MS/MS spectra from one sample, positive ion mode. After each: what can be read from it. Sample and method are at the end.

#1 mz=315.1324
174.0904 355 C11H12NO+ (loss of C6H7NO3)
239.0805 342 C14H11N2O2+ (loss of C3H8O2)
241.0959 291 C14H13N2O2+ (loss of C3H6O2)
254.1044 194
255.1116 540 C15H15N2O2+ (loss of C2H4O2)
269.1269 281 C16H17N2O2+ (loss of CH2O2)
285.0859 382
299.1013 717 C16H15N2O4+ (loss of CH4)
300.1091 277 C16H16N2O4+•
315.1330 999 C17H19N2O4+ (precursor)
Call: Ion C17H19N2O4+, likely [M+H]+ of C17H18N2O4; structure open. Confidence 0.94. RT 15.3 min.

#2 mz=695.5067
71.0724 54
86.0957 560 C5H12N+
146.9808 539 C2H5NaO4P+
252.2310 43 C16H30NO+
472.4493 51 C32H58NO+
512.4412 999
636.4332 372 C34H64NNaO6P+ (loss of C3H9N)
695.5063 72 C37H73N2NaO6P+ (precursor)
Call: Ion C37H73N2NaO6P+, likely [M+Na]+ of C37H73N2O6P; structure open. Class: Sphingolipids. Confidence 0.99. RT 15.0 min.

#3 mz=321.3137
55.0538 628 C4H7+
57.0694 455 C4H9+
67.0537 367 C5H7+
69.0693 999 C5H9+
81.0692 619 C6H9+
83.0849 773 C6H11+
95.0848 690 C7H11+
97.1004 601 C7H13+
109.1004 382 C8H13+
321.3141 485 C22H41O+ (precursor)
Call: Ion formula C22H41O+; adduct and structure open. Class: Fatty Acyls. May be an in-source fragment. Confidence 1.00. RT 14.8 min.

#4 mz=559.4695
55.0537 461 C4H7+
67.0536 593 C5H7+
69.0692 708 C5H9+
81.0690 999 C6H9+
83.0846 665 C6H11+
93.0689 441 C7H9+
95.0845 941 C7H11+
107.0845 458 C8H11+
109.1000 546 C8H13+
121.1000 463 C9H13+
Call: Tentative composition C36H63O4+. This ion alone may not settle the call. Confidence 0.79. RT 15.3 min.

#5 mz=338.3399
55.0538 666 C4H7+
57.0330 350 C3H5O+
57.0694 687 C4H9+
67.0537 276 C5H7+
69.0693 999 C5H9+
71.0849 328 C5H11+
81.0692 549 C6H9+
83.0848 817 C6H11+
95.0848 517 C7H11+
97.1004 610 C7H13+
Call: FA 22:1 amide, C22H43NO, [M+H]+ (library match). The chain is known only by its carbons and double bonds. Class: fatty acid amide. RT 15.2 min.

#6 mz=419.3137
57.0694 844 C4H9+
67.0537 273 C5H7+
69.0693 132 C5H9+
71.0849 999 C5H11+
81.0692 267 C6H9+
85.1004 457 C6H13+
89.0589 403
95.0847 329 C7H11+
109.1002 170 C8H13+
149.0223 647 C8H5O3+
Call: Ion formula C26H43O4+; adduct and structure open. Class: Benzene and substituted derivatives. Confidence 1.00. RT 14.5 min.

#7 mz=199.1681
55.0538 999 C4H7+ (loss of C8H16O2)
57.0694 389 C4H9+ (loss of C8H14O2)
58.9421 420
69.0693 700 C5H9+ (loss of C7H14O2)
74.0957 423
76.9525 301
83.0848 552 C6H11+ (loss of C6H12O2)
93.0691 278 C7H9+ (loss of C5H14O2)
104.9473 792
106.9629 900
Call: Ion formula C12H23O2+; adduct and structure open. Confidence 1.00. RT 14.5 min.

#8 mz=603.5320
57.0694 468 C4H9+
67.0536 620 C5H7+
69.0693 634 C5H9+
81.0692 834 C6H9+
83.0848 562 C6H11+
95.0847 999 C7H11+
97.1003 398 C7H13+
109.1003 447 C8H13+
262.2516 451
263.2550 377
Call: Ion C39H71O4+, likely [M+H-H2O]+ of C39H72O5; structure open. Class: Glycerolipids. Confidence 0.92. RT 15.1 min.

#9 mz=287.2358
57.0694 306 C4H9+
91.0535 232 C7H7+ (loss of C13H24O)
105.0691 635 C8H9+ (loss of C12H22O)
117.0690 240 C9H9+ (loss of C11H22O)
119.0847 239 C9H11+ (loss of C11H20O)
131.0846 417 C10H11+ (loss of C10H20O)
133.1003 228 C10H13+ (loss of C10H18O)
171.1158 257 C13H15+ (loss of C7H16O)
269.2252 346 C20H29+ (loss of H2O)
287.2359 999 C20H31O+ (precursor)
Call: Ion formula C20H31O+; adduct and structure open. Confidence 1.00. RT 14.8 min.

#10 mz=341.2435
57.0329 303 C3H5O+
57.0693 999 C4H9+
69.0691 153 C5H9+
71.0847 663 C5H11+
81.0690 204 C6H9+
83.0846 171 C6H11+
85.1002 392 C6H13+
95.0845 288 C7H11+
97.1002 135 C7H13+
109.1001 140 C8H13+
Call: Ion formula C21H34NaO2+; adduct and structure open. This ion alone may not settle the call. Confidence 0.98. RT 14.5 min.

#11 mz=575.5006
57.0694 705 C4H9+
67.0536 702 C5H7+
69.0693 426 C5H9+
71.0849 417 C5H11+
81.0691 902 C6H9+
83.0848 494 C6H11+
85.1004 297 C6H13+
95.0847 999 C7H11+
97.1004 345 C7H13+
109.1003 514 C8H13+
Call: Ion C37H67O4+, likely [M+H-H2O]+ of C37H68O5; structure open. Class: Glycerolipids. Confidence 0.95. RT 14.8 min.

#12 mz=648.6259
56.0491 55 C3H6N+
57.0695 38
67.0536 62 C5H7+
69.0693 38
81.0691 76 C6H9+
95.0848 80 C7H11+
184.0721 201
252.2672 164 C17H34N+
264.2672 999 C18H34N+
282.2776 156 C18H36NO+
Call: ceramide; Cer 18:1;O2/24:1; C42H81NO3; [M+H]+. RT 15.4 min.

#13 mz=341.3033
57.0329 304 C3H5O+
57.0693 999 C4H9+
69.0692 133 C5H9+
71.0848 646 C5H11+
81.0690 177 C6H9+
83.0847 138 C6H11+
85.1003 358 C6H13+
95.0846 281 C7H11+
109.1002 120 C8H13+
341.3038 611 C21H41O3+ (precursor)
Call: Ion formula C21H41O3+; adduct and structure open. Class: Glycerolipids. Confidence 1.00. RT 14.4 min.

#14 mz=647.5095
86.0956 103 C5H12N+
124.9990 54 C2H6O4P+
184.0724 999 C5H15NO4P+
185.0757 168
Call: Level 3: SM 30:1;O2 | C35H71N2O6P | [M+H]+. RT 14.8 min.

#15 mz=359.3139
57.0694 999 C4H9+
67.0536 210 C5H7+
71.0849 768 C5H11+
81.0691 380 C6H9+
85.1003 412 C6H13+
95.0846 496 C7H11+
109.1003 303 C8H13+
313.2033 266
341.3036 227 C21H41O3+ (loss of H2O)
344.9755 296
Call: MG 18:0, C21H42O4, [M+H]+ (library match). Class: monoacylglycerol. RT 14.6 min.

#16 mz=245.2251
67.0537 451 C5H7+ (loss of C13H22)
81.0692 592 C6H9+ (loss of C12H20)
91.0535 705 C7H7+ (loss of C11H22)
95.0847 570 C7H11+ (loss of C11H18)
105.0690 640 C8H9+ (loss of C10H20)
119.0847 659 C9H11+ (loss of C9H18)
133.1003 739 C10H13+ (loss of C8H16)
147.1159 563 C11H15+ (loss of C7H14)
161.1314 437 C12H17+ (loss of C6H12)
245.2252 999 C18H29+ (precursor)
Call: Ion formula C18H29+; adduct and structure open. Confidence 1.00. RT 14.7 min.

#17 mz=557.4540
55.0537 114 C4H7+
67.0535 166 C5H7+
69.0692 165 C5H9+
81.0690 227 C6H9+
95.0846 198 C7H11+
105.0688 122 C8H9+
109.1001 128 C8H13+
119.0844 160 C9H11+
133.1001 103 C10H13+
557.4541 999 C36H61O4+ (precursor)
Call: Ion formula C36H61O4+; adduct and structure open. Class: Fatty Acyls. Confidence 1.00. RT 14.5 min.

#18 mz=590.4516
60.0803 101 C3H10N+
71.0724 37
86.0957 510 C5H12N+
104.1062 999 C5H14NO+
124.9989 309 C2H6O4P+
181.0250 218 C5H10O5P+
184.0723 504 C5H15NO4P+
240.0984 201 C8H19NO5P+
590.4521 622 C32H65NO6P+ (precursor)
Call: Ion formula C32H65NO6P+; adduct and structure open. Class: Glycerophospholipids. Confidence 0.98. RT 15.3 min.

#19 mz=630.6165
82.0644 31
252.2674 101 C17H34N+
264.2673 999 C18H34N+
282.2780 143 C18H36NO+
Call: Lipid: Cer 18:1;O2/24:1 (C42H81NO3, [M+H-H2O]+). RT 14.8 min.

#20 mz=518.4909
82.0644 33
250.2514 103 C17H32N+
262.2513 999 C18H32N+
280.2619 156 C18H34NO+
299.0599 47
Call: Ion C34H64NO2+, likely [M+H-H2O]+ of C34H65NO3; structure open. Confidence 0.98. RT 15.3 min.

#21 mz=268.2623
55.0536 592 C4H7+
57.0693 759 C4H9+
69.0691 999 C5H9+ (loss of C12H25NO)
71.0847 350 C5H11+ (loss of C12H23NO)
81.0690 342 C6H9+ (loss of C11H25NO)
83.0846 814 C6H11+ (loss of C11H23NO)
95.0846 346 C7H11+ (loss of C10H23NO)
97.1002 630 C7H13+ (loss of C10H21NO)
100.0747 227 C5H10NO+ (loss of C12H24)
268.2624 454 C17H34NO+ (precursor)
Call: Level 3: related to FA 18:1 amide, with -CH2 (-14.0157 Da). Formula C17H33NO, [M+H]+. Reads as one CH2 fewer (demethylated form or lower homolog). RT 14.8 min.

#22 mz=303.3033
67.0539 592 C5H7+
81.0694 867 C6H9+
93.0693 841 C7H9+
95.0850 886 C7H11+
107.0849 680 C8H11+ (loss of C14H28)
109.1006 460 C8H13+ (loss of C14H26)
121.1005 991 C9H13+ (loss of C13H26)
135.1161 999 C10H15+ (loss of C12H24)
149.1317 554 C11H17+ (loss of C11H22)
303.3032 913 C22H39+ (precursor)
Call: Ion formula C22H39+; adduct and structure open. May be an in-source fragment. Confidence 0.98. RT 14.8 min.

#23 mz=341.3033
57.0330 281 C3H5O+
57.0694 999 C4H9+
69.0692 161 C5H9+
71.0849 622 C5H11+
81.0691 197 C6H9+
83.0848 151 C6H11+
85.1004 378 C6H13+
95.0847 280 C7H11+
109.1003 141 C8H13+
341.3044 539 C21H41O3+ (precursor)
Call: Ion formula C21H41O3+; adduct and structure open. Class: Glycerolipids. Confidence 1.00. RT 15.2 min.

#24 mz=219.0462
77.0379 256 C6H5+ phenyl
79.0535 67 C6H7+ (piece *c1ccccc1)
93.0691 93
95.0483 999 C6H7O+ (loss of C6H4OS)
105.0438 409
107.0847 71
121.1002 84
140.9995 262 C6H5O2S+ (piece *S(=O)(=O)c1ccccc1)
203.1418 94
219.0462 97 C12H11O2S+ (precursor)
Call: [M+H]+ of C12H10O2S: Diphenylsulfone, O=S(=O)(c1ccccc1)c1ccccc1. Class: Benzene and substituted derivatives. Confidence 0.94. RT 14.6 min.
Possible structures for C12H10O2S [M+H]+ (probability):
Diphenylsulfone, O=S(=O)(c1ccccc1)c1ccccc1 (0.94)
other (0.06)

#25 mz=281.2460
55.0538 791 C4H7+
57.0694 598 C4H9+
67.0536 493 C5H7+
69.0693 999 C5H9+
71.0849 350 C5H11+
81.0691 971 C6H9+
83.0848 679 C6H11+ (loss of C12H22O2)
95.0847 821 C7H11+ (loss of C11H22O2)
97.1003 479 C7H13+ (loss of C11H20O2)
109.1003 417 C8H13+ (loss of C10H20O2)
Call: FA 18:2, C18H32O2, [M+H]+ (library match). Compound class: fatty acid. RT 14.7 min.

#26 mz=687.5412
86.0957 114 C5H12N+
124.9990 67 C2H6O4P+
184.0725 999 C5H15NO4P+
185.0757 275
186.0769 143
Call: [M+H]+ of SM 33:2;O2, C38H75N2O6P (rule-based lipid annotation). RT 15.4 min.

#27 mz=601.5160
55.0535 400 C4H7+
67.0533 785 C5H7+
69.0690 503 C5H9+
81.0688 999 C6H9+
83.0845 487 C6H11+
93.0687 378 C7H9+
95.0843 987 C7H11+
107.0842 325 C8H11+
109.0999 498 C8H13+
121.0997 423 C9H13+
Call: Ion C39H69O4+, likely [M+H-H2O]+ of C39H70O5; structure open. Class: Glycerolipids. Confidence 0.90. RT 15.2 min.

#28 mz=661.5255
86.0957 109 C5H12N+
124.9990 58 C2H6O4P+
184.0725 999 C5H15NO4P+
185.0758 314
186.0771 144
Call: Fragments are those of a sphingomyelin. Mass fits SM 31:1;O2, C36H73N2O6P, as [M+H]+. RT 15.2 min.

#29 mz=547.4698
55.0538 384 C4H7+
57.0694 592 C4H9+
67.0536 784 C5H7+
69.0693 643 C5H9+
71.0849 463 C5H11+
81.0691 999 C6H9+
83.0848 563 C6H11+
95.0847 945 C7H11+
109.1003 515 C8H13+
121.1002 403 C9H13+
Call: Ion C35H63O4+, likely [M+H-H2O]+ of C35H64O5; structure open. Class: Glycerolipids. Confidence 0.94. RT 14.6 min.

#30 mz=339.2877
55.0537 360 C4H7+
57.0329 159 C3H5O+
57.0693 184 C4H9+
67.0536 151 C5H7+
69.0692 400 C5H9+
81.0691 225 C6H9+
83.0847 310 C6H11+
95.0846 237 C7H11+
97.1003 175 C7H13+
339.2871 999 C21H39O3+ (precursor)
Call: Ion C21H39O3+, likely [M+H-H2O]+ of C21H40O4; structure open. Class: Glycerolipids. Confidence 0.97. RT 14.5 min.

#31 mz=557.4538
67.0536 120 C5H7+
81.0692 214 C6H9+
95.0847 259 C7H11+
105.0691 100 C8H9+
109.1003 178 C8H13+
119.0848 103 C9H11+
133.1002 113 C10H13+
142.9379 109
161.1314 89 C12H17+
557.4521 999 C36H61O4+ (precursor)
Call: Ion formula C36H61O4+; adduct and structure open. Class: Fatty Acyls. Confidence 1.00. RT 15.4 min.

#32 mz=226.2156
55.0538 549 C4H7+ (loss of C10H21NO)
57.0694 465 C4H9+ (loss of C10H19NO)
69.0693 999 C5H9+ (loss of C9H19NO)
71.0849 196 C5H11+ (loss of C9H17NO)
81.0692 170 C6H9+ (loss of C8H19NO)
83.0848 503 C6H11+ (loss of C8H17NO)
95.0847 206 C7H11+ (loss of C7H17NO)
97.1004 353 C7H13+ (loss of C7H15NO)
100.0749 176 C5H10NO+ (loss of C9H18)
226.2154 299 C14H28NO+ (precursor)
Call: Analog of FA 14:1; mass difference -0.9840, +HN -O. Formula C14H27NO, [M+H]+. Probably O replaced by NH (such as acid to amide); the site is not known. RT 14.8 min.

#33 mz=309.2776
55.0537 607 C4H7+
67.0536 504 C5H7+
69.0692 999 C5H9+
81.0691 882 C6H9+
83.0847 744 C6H11+
95.0846 878 C7H11+
97.1003 525 C7H13+
109.1002 556 C8H13+
133.1001 383 C10H13+ (loss of C10H24O2)
245.2251 491 C18H29+ (loss of C2H8O2)
Call: Ion C20H37O2+, likely [M+H]+ of C20H36O2; structure open. Class: Fatty Acyls. Confidence 0.70. RT 14.9 min.

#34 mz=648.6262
67.0536 71 C5H7+
69.0692 67 C5H9+
81.0690 155 C6H9+
95.0846 136 C7H11+
107.0847 73 C8H11+
109.1002 91 C8H13+
184.0721 213
252.2668 120 C17H34N+
264.2673 999 C18H34N+
282.2778 122 C18H36NO+
Call: Head-group and chain ions give ceramide: Cer 18:1;O2/24:1, C42H81NO3, [M+H]+. Double-bond positions are not determined. RT 14.7 min.

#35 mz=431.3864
55.0538 49
57.0694 118 C4H9+
69.0693 113
71.0849 77 C5H11+
83.0848 94 C6H11+
85.1005 44 C6H13+
97.1004 87 C7H13+
111.1160 65 C8H15+
165.0903 999 C10H13O2+
431.3857 51 C29H51O2+ (precursor)
Call: [M+H]+ of C29H50O2. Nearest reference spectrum alpha-Tocopherol, Cc1c(C)c2c(c(C)c1O)CCC(C)(CCCC(C)CCCC(C)CCCC(C)C)O2; the fit is partial, so an isomer is as likely. Branching and double-bond position are not determined by this spectrum. Class: Lipids and lipid-like molecules > Prenol lipids. RT 15.1 min.

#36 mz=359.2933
67.0539 547 C5H7+
81.0695 833 C6H9+
95.0850 788 C7H11+
109.1007 488 C8H13+
119.0849 620 C9H11+
121.1006 525 C9H13+
133.1005 714 C10H13+
147.1161 493 C11H15+
161.1318 490 C12H17+ (loss of C12H22O2)
359.2927 999 C24H39O2+ (precursor)
Call: Ion formula C24H39O2+; adduct and structure open. Class: Fatty Acyls. Confidence 1.00. RT 15.0 min.

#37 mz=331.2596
56.9642 315
57.0693 999 C4H9+
69.0692 272 C5H9+
71.0848 620 C5H11+
81.0691 339 C6H9+
83.0847 237 C6H11+
85.1003 323 C6H13+
95.0846 425 C7H11+
109.1002 232 C8H13+
331.2591 271 C20H36NaO2+ (precursor)
Call: Ion formula C20H36NaO2+; adduct and structure open. Class: Fatty Acyls. This ion alone may not settle the call. Confidence 0.98. RT 14.9 min.

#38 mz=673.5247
60.0803 38
86.0957 143 C5H12N+
87.0991 37
124.9990 77 C2H6O4P+
184.0725 999 C5H15NO4P+
185.0758 306
186.0770 137
Call: sphingomyelin; SM 32:2;O2; C37H73N2O6P; [M+H]+. RT 15.0 min.

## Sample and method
Organism or sample type: Homo sapiens
Instrument: Orbitrap Fusion Lumos
Material: plasma (NIST RM 8231 suite)
Extract: cold ethanol protein precipitation
Method: C18 HSS T3, positive mode
Group: suite 1 material B
Project: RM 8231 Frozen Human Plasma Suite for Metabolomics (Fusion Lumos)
